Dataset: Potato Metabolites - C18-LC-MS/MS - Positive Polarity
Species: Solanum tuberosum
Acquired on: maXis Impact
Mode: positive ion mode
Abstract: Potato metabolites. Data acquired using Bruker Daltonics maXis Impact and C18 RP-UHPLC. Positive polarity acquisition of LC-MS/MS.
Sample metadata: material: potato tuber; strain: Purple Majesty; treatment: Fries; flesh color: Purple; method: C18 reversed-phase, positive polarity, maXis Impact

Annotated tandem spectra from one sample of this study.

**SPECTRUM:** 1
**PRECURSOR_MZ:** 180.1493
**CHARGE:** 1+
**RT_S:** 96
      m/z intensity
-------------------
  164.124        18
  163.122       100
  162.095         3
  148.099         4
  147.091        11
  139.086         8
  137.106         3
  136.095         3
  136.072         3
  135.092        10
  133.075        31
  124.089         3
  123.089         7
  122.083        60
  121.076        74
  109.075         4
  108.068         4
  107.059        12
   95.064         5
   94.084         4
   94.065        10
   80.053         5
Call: C10H18N3+; most likely C10H17N3 as [M+H]+. No structure assigned. Estimated probability 0.93.

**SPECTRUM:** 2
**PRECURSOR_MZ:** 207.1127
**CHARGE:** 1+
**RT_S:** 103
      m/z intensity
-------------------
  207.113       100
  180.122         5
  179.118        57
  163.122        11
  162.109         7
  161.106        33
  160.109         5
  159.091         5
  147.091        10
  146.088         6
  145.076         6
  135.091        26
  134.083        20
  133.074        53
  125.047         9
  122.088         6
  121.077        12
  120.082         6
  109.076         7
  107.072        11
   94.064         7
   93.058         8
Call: Fragments: 179.118 C10H15N2O+, 163.122 C10H15N2+, 161.106 C10H13N2+, 147.091 C9H11N2+, 135.091 C8H11N2+, 94.064 C6H8N+. C11H15N2O2+; most likely C11H14N2O2 as [M+H]+. No structure assigned. Estimated probability 0.98.

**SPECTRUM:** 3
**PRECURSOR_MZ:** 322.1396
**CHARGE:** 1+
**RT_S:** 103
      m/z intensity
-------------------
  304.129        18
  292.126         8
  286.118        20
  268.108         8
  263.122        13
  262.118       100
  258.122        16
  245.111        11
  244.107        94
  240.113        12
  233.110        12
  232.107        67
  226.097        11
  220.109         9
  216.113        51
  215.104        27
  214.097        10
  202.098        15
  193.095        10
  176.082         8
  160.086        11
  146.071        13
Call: Fragment formulas: 262.118 C13H16N3O3+, 244.107 C13H14N3O2+. C15H20N3O5+; most likely C15H19N3O5 as [M+H]+. No structure assigned. Estimated probability 0.98.

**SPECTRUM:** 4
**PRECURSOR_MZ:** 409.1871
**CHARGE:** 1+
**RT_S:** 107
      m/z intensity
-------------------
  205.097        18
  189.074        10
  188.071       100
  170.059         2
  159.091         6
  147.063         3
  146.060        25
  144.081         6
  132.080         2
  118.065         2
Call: Peaks explained: 205.097 C11H13N2O2+, 188.071 C11H10NO2+, 146.060 C9H8NO+, 144.081 C10H10N+. The ion is C22H25N4O4+. Class: Indoles and derivatives. Estimated probability 0.99.
Structure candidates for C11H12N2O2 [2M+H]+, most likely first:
- 30% Tryptophan, NC(Cc1c[nH]c2ccccc12)C(=O)O
- 70% none of these

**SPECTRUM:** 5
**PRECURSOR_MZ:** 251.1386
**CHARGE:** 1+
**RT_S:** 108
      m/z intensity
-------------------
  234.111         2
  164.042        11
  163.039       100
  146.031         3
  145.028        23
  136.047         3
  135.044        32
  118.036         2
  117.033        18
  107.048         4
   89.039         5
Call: Fragment formulas: 163.039 C9H7O3+, 135.044 C8H7O2+, 117.033 C8H5O+, 89.039 C7H5+. [M+H]+ of C13H18N2O3: Caffeoyl putrescin, NCCCCNC(=O)C=Cc1ccc(O)c(O)c1, or an isomer much like it. Class: Cinnamic acids and derivatives. Estimated probability 0.95.
Structure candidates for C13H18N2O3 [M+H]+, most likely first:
- 44% Caffeoyl putrescin, NCCCCNC(=O)C=Cc1ccc(O)c(O)c1
- 56% none of these

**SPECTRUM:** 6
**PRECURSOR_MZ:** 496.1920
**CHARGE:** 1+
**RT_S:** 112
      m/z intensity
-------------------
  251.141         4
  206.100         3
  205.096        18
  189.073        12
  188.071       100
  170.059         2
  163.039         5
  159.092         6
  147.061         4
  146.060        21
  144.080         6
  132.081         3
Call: The ion is C22H30N3O10+. Class: Carboxylic acids and derivatives. Estimated probability 0.91.

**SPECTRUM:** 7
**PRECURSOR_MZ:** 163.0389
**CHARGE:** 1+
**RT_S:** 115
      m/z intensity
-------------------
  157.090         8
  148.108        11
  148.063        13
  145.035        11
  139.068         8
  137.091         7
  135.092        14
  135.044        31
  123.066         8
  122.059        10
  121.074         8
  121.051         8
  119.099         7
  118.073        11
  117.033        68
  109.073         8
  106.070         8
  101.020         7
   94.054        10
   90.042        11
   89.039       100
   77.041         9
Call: The ion is C9H7O3+. Estimated probability 1.00.
Structure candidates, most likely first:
- 26% Caffeic acid, O=C(O)C=Cc1ccc(O)c(O)c1 as [M+H-H2O]+
- 3% 4-oxatricyclo[5.2.1.02,6]deca-2(6),8-diene-3,5-dione, O=C1OC(=O)C2=C1C1C=CC2C1 as [M+H]+
- 71% none of these

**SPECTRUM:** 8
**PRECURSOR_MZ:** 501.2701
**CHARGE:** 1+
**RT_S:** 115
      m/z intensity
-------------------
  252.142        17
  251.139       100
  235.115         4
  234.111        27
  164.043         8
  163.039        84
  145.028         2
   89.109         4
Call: The ion is C26H37N4O6+. Class: Cinnamic acids and derivatives. Estimated probability 1.00.

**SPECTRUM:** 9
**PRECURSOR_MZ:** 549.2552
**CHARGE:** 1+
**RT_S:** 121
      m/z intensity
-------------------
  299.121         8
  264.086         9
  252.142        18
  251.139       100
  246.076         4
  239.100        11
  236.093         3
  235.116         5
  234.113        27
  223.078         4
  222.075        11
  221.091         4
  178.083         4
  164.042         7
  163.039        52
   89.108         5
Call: C26H37N4O9+; most likely C26H36N4O9 as [M+H]+. No structure assigned. Estimated probability 0.93.

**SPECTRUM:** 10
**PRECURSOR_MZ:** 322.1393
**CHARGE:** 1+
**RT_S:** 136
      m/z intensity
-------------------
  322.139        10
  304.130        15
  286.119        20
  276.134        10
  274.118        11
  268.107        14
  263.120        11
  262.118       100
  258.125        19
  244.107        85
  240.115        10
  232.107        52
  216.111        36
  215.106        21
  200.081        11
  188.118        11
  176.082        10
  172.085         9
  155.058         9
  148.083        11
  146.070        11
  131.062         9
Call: C15H20N3O5+; most likely C15H19N3O5 as [M+H]+. No structure assigned. Estimated probability 0.95.

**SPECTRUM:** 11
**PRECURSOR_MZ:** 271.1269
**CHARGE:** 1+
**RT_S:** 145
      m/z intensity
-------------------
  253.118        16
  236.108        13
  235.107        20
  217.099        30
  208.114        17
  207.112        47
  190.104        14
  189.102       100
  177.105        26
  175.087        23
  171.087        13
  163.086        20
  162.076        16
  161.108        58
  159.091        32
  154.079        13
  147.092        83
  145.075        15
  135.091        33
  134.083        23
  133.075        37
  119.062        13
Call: C12H19N2O5+; most likely C12H18N2O5 as [M+H]+. No structure assigned. Estimated probability 0.95.

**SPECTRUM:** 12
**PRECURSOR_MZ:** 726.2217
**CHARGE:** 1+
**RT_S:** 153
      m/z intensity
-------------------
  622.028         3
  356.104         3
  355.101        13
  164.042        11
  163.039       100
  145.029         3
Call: C32H40NO18+; most likely C32H36O18 as [M+NH4]+. No structure assigned. Class: Organooxygen compounds. Estimated probability 0.94.

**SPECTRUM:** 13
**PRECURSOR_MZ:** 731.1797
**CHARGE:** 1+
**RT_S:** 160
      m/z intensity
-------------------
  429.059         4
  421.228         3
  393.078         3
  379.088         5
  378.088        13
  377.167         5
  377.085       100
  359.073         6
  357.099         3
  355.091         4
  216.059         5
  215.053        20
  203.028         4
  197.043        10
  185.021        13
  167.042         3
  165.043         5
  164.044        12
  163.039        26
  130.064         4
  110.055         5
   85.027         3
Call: The ion is C32H36NaO18+. Class: Organooxygen compounds. Estimated probability 1.00.

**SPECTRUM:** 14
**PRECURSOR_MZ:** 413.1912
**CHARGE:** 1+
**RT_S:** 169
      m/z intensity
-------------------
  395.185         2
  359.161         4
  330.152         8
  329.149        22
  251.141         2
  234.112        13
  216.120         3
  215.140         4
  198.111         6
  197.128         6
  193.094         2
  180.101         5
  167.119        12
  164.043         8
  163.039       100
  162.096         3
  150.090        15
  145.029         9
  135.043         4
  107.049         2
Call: C19H29N2O8+; most likely C19H28N2O8 as [M+H]+. No structure assigned. Estimated probability 0.93.
Structure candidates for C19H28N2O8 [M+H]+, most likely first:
- 17% O=C(C=Cc1ccc(O)c(O)c1)NCCCCNCC(=O)C(O)C(O)C(O)CO (in silico)
- 83% none of these

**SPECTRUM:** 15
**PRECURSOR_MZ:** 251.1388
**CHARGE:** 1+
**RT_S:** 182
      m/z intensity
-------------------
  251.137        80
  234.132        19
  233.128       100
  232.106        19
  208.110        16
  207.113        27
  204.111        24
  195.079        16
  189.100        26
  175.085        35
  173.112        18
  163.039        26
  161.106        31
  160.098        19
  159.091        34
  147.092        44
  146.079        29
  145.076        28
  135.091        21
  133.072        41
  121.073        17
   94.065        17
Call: The ion is C13H19N2O3+. Estimated probability 0.92.

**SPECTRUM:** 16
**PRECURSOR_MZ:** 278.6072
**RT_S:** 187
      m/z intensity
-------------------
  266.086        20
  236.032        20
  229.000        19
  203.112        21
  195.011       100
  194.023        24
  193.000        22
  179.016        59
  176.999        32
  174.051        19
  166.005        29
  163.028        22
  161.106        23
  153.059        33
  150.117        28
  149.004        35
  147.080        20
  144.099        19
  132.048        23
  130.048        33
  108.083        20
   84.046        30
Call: No confident match or formula.

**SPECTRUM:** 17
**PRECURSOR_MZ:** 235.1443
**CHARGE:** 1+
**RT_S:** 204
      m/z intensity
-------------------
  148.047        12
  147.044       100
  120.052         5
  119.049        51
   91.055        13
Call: Fragment formulas: 147.044 C9H7O2+, 119.049 C8H7O+. Putatively Coumaroyl putrescin (C13H18N2O2, [M+H]+): NCCCCNC(=O)C=Cc1ccc(O)cc1

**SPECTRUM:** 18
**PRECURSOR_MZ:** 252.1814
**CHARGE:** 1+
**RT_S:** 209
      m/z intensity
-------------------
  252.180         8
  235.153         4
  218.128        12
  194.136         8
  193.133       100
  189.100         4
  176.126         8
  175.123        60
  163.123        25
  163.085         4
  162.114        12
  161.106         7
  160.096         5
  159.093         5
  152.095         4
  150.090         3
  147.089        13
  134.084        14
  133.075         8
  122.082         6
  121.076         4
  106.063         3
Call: C12H22N5O+; most likely C12H21N5O as [M+H]+. No structure assigned. Estimated probability 0.91.

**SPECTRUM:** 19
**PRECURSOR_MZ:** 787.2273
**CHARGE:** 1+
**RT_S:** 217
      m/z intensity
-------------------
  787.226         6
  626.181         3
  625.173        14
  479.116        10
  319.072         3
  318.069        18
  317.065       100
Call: The ion is C34H43O21+. Class: Flavonoids. Estimated probability 1.00.
Structure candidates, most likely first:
- 12% COc1cc(-c2oc3cc(OC4OC(COC5OC(C)C(O)C(O)C5O)C(O)C(O)C4O)cc(O)c3c(=O)c2OC2OC(CO)C(O)C(O)C2O)ccc1O as [M+H]+
- 8% COc1cc(-c2oc3cc(OC4OC(CO)C(O)C(O)C4O)cc(O)c3c(=O)c2OC2OC(COC3OC(C)C(O)C(O)C3O)C(O)C(O)C2O)ccc1O as [M+H]+
- 7% COc1ccc(-c2oc3cc(OC4OC(CO)C(O)C(O)C4O)cc(O)c3c(=O)c2OC2OC(COC3OC(C)C(O)C(O)C3O)C(O)C(O)C2O)cc1O as [M+H]+
- 7% COc1cc(-c2[o+]c3cc(O)cc(OC4OC(CO)C(O)C(O)C4O)c3cc2OC2OC(COC3OC(C)C(O)C(O)C3O)C(O)C(O)C2O)cc(O)c1O as [M]+
- 66% none of these

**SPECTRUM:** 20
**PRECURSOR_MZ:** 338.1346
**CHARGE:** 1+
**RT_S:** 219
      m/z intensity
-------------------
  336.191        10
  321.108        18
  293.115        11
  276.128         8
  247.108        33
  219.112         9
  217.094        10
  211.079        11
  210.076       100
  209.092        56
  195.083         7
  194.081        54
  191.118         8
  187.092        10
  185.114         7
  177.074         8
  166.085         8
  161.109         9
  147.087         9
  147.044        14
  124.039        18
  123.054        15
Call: The ion is C15H20N3O6+. Class: Carboxylic acids and derivatives. Estimated probability 0.97.

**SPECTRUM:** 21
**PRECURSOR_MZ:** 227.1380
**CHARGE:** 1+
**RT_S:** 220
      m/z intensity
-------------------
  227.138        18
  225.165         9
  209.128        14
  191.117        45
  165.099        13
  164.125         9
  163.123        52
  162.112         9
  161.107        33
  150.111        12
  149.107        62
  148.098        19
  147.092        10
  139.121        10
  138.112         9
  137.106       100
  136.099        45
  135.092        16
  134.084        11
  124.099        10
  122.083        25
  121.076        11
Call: Main product ions: 149.107 C9H13N2+, 137.106 C8H13N2+. C11H19N2O3+; most likely C11H18N2O3 as [M+H]+. No structure assigned. Class: Diazines. Estimated probability 0.99.

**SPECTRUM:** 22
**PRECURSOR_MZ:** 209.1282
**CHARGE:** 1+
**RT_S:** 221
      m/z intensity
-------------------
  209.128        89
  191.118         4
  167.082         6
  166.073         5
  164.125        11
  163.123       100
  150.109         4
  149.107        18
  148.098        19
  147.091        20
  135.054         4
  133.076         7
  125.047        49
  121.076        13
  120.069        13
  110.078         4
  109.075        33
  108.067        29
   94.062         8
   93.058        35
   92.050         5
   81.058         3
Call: Main product ions: 163.123 C10H15N2+, 149.107 C9H13N2+, 147.091 C9H11N2+, 133.076 C8H9N2+, 121.076 C7H9N2+, 109.075 C6H9N2+. The ion is C11H17N2O2+. Class: Carboxylic acids and derivatives. Estimated probability 0.99.

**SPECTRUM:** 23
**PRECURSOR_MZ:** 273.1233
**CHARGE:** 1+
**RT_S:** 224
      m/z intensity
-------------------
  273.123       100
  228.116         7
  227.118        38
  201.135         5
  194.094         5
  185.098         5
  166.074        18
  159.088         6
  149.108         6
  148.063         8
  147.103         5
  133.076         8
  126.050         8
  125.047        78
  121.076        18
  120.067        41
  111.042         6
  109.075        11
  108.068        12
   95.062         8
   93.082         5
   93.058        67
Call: C15H17N2O3+; most likely C15H16N2O3 as [M+H]+. No structure assigned. Estimated probability 0.91.

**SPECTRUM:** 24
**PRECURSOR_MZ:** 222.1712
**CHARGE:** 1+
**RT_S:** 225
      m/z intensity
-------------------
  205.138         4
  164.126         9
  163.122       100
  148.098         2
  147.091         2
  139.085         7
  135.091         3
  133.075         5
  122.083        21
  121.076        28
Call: C11H20N5+; most likely C11H19N5 as [M+H]+. No structure assigned. Class: Diazines. Estimated probability 0.98.

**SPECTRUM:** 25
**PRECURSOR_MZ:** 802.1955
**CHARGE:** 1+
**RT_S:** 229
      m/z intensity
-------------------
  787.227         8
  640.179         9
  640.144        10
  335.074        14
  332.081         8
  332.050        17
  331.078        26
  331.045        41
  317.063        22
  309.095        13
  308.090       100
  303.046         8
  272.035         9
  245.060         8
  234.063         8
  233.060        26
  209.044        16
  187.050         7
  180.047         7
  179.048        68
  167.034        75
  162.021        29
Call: C32H40N3O19S+; most likely C32H39N3O19S as [M+H]+. No structure assigned. Class: Carboxylic acids and derivatives. Estimated probability 0.93.
